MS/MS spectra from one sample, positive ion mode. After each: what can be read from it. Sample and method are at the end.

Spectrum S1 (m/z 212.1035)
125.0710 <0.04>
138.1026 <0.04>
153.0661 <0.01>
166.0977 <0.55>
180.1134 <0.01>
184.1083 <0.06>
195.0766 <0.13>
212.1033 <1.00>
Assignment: C9H14N3O3+; most likely C9H13N3O3 as [M+H]+. No structure assigned. (p = 0.72). Observed at 0.6 min.
Peak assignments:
- 125.0710: C6H9N2O+ loss of C3H5NO2
- 138.1026: C7H12N3+ loss of C2H2O3
- 166.0977: C8H12N3O+ loss of CH2O2
- 184.1083: C8H14N3O2+ loss of CO
- 195.0766: C9H11N2O3+ loss of NH3
- 212.1033: C9H14N3O3+ precursor

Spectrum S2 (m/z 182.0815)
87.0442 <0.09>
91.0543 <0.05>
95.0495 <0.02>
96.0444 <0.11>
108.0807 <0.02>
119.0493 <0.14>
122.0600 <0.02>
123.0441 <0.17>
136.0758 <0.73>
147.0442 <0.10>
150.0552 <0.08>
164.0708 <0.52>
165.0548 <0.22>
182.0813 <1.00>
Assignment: C9H11NO3, [M+H]+: Tyrosine or an isomer (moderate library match). NC(Cc1ccc(O)cc1)C(=O)O. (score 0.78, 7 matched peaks). Observed at 0.6 min.
Peak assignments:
- 91.0543: C7H7+ loss of C2H5NO3
- 95.0495: C6H7O+ loss of C3H5NO2
- 119.0493: C8H7O+ loss of CH5NO2
- 123.0441: C7H7O2+ loss of C2H5NO
- 136.0758: C8H10NO+ loss of CH2O2
- 147.0442: C9H7O2+ loss of H2O + NH3
- 165.0548: C9H9O3+ loss of NH3
- 182.0813: C9H12NO3+ precursor

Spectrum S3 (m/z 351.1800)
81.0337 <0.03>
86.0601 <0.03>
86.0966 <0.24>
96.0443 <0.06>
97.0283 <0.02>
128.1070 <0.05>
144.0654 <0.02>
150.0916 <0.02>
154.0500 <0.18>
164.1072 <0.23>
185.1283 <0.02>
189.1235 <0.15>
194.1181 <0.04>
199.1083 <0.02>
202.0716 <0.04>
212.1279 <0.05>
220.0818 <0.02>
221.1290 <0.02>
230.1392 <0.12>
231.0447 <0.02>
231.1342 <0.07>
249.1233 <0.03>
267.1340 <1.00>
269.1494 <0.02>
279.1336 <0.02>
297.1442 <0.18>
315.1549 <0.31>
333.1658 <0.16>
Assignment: Not annotated. Observed at 0.6 min.

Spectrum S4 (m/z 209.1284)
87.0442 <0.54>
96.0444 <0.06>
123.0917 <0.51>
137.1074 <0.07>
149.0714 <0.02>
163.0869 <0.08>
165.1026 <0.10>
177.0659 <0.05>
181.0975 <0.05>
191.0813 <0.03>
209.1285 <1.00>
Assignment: The ion is C11H17N2O2+. (p = 0.99). Observed at 0.7 min.
Peak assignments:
- 87.0442: C4H7O2+
- 96.0444: C5H6NO+
- 123.0917: C7H11N2+ loss of C4H6O2
- 137.1074: C8H13N2+ loss of C3H4O2
- 163.0869: C9H11N2O+ loss of C2H6O
- 165.1026: C9H13N2O+ loss of C2H4O
- 181.0975: C9H13N2O2+ loss of C2H4
- 209.1285: C11H17N2O2+ precursor

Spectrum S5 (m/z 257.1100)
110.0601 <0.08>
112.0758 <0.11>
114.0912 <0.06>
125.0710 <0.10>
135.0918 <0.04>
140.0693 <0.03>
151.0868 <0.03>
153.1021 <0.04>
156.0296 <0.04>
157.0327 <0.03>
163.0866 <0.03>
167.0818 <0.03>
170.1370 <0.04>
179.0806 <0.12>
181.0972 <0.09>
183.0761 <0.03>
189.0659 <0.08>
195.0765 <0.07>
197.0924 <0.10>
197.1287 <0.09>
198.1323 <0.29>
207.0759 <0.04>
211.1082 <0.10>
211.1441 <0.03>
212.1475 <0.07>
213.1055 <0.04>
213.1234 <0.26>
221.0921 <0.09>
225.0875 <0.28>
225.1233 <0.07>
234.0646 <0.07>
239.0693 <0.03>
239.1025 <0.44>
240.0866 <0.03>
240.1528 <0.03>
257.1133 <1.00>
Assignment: No annotation. Observed at 0.7 min.

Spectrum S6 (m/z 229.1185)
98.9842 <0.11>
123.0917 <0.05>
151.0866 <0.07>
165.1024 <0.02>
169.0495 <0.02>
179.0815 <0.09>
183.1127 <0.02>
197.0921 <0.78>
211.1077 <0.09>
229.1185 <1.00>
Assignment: C10H17N2O4+; most likely C10H16N2O4 as [M+H]+. No structure assigned. (p = 0.86). Observed at 0.7 min.
Peak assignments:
- 123.0917: C7H11N2+
- 151.0866: C8H11N2O+ loss of C2H6O3
- 179.0815: C9H11N2O2+ loss of CH6O2
- 197.0921: C9H13N2O3+ loss of CH4O
- 211.1077: C10H15N2O3+ loss of H2O
- 229.1185: C10H17N2O4+ precursor

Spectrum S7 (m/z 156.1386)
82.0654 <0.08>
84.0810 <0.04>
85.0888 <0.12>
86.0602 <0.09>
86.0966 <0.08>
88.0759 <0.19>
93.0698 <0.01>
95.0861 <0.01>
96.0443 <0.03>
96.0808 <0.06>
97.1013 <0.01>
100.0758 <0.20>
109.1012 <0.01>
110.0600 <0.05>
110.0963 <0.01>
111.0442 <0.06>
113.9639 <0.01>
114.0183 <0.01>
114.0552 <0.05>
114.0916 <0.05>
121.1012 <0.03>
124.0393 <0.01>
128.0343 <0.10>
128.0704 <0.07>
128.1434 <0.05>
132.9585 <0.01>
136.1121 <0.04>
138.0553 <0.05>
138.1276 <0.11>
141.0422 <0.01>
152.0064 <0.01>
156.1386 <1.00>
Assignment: The ion is C9H18NO+. (p = 0.99). Observed at 0.7 min.
Peak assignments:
- 82.0654: C5H8N+ loss of C4H10O
- 84.0810: C5H10N+ loss of C4H8O
- 86.0602: C4H8NO+ loss of C5H10
- 86.0966: C5H12N+ loss of C4H6O
- 88.0759: C4H10NO+ loss of C5H8
- 96.0808: C6H10N+ loss of C3H8O
- 100.0758: C5H10NO+ loss of C4H8
- 114.0916: C6H12NO+ loss of C3H6
- 121.1012: C9H13+ loss of H2O + NH3
- 128.1434: C8H18N+ loss of CO
- 138.1276: C9H16N+ loss of H2O
- 156.1386: C9H18NO+ precursor

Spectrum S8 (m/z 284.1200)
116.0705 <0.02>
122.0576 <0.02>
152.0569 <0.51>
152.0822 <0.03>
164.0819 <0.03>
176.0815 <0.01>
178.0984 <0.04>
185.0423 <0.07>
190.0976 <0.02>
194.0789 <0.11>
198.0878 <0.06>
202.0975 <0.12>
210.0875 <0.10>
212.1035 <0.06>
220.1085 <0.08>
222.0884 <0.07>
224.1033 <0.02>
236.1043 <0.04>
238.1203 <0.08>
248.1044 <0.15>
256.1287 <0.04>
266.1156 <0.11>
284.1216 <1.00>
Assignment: Unassigned. Observed at 0.7 min.

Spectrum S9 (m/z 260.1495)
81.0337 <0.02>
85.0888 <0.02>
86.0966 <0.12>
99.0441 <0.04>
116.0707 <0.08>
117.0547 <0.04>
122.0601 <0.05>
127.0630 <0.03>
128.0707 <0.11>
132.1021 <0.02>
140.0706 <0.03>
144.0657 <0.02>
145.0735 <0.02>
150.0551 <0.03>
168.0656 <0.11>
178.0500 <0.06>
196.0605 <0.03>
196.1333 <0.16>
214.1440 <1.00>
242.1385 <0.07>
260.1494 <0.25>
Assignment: C12H22NO5+; most likely C12H21NO5 as [M+H]+. No structure assigned. (p = 0.96). Observed at 0.7 min.
Peak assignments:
- 86.0966: C5H12N+
- 99.0441: C5H7O2+
- 116.0707: C5H10NO2+
- 117.0547: C5H9O3+
- 122.0601: C7H8NO+
- 128.0707: C6H10NO2+
- 196.1333: C11H18NO2+ loss of CH2O2 + H2O
- 214.1440: C11H20NO3+ loss of CH2O2
- 242.1385: C12H20NO4+ loss of H2O
- 260.1494: C12H22NO5+ precursor

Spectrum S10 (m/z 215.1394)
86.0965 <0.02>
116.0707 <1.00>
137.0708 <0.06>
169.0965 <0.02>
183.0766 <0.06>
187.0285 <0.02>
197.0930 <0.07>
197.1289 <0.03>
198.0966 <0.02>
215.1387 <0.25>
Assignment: C10H19N2O3+; most likely C10H18N2O3 as [M+H]+. No structure assigned. (p = 0.91). Observed at 0.7 min.
Peak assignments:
- 116.0707: C5H10NO2+ loss of C5H9NO
- 137.0708: C7H9N2O+ loss of C3H10O2
- 215.1387: C10H19N2O3+ precursor

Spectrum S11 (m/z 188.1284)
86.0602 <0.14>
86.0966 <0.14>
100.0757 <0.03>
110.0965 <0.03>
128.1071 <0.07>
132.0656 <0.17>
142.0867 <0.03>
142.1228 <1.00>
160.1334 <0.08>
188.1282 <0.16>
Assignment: The ion is C9H18NO3+. Likely class: Carboxylic acids and derivatives. Possibly formed in the source. (p = 0.99). Observed at 0.7 min.
Peak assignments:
- 86.0602: C4H8NO+
- 86.0966: C5H12N+
- 128.1071: C7H14NO+ loss of C2H4O2
- 132.0656: C5H10NO3+ loss of C4H8
- 142.1228: C8H16NO+ loss of CH2O2
- 160.1334: C8H18NO2+ loss of CO
- 188.1282: C9H18NO3+ precursor

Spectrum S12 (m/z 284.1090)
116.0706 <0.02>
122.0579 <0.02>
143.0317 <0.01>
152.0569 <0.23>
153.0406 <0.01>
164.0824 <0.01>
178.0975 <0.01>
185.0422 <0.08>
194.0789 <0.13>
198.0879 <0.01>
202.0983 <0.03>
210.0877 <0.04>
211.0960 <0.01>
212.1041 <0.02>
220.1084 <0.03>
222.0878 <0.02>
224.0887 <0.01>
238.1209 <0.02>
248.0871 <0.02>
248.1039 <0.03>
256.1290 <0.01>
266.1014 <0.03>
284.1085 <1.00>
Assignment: Unknown. Observed at 0.7 min.

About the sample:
Source: Fusarium culmorum and Serratia plymuthica
Mass spectrometer: Q-Exactive
Study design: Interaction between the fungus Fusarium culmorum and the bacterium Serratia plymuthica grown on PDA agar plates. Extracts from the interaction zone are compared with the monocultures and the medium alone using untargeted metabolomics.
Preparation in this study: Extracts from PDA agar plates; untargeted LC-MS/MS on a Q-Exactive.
Medium: PDA agar
Treatment: co-culture interaction zone
Project: Fusarium - Serratia Interaction
MassIVE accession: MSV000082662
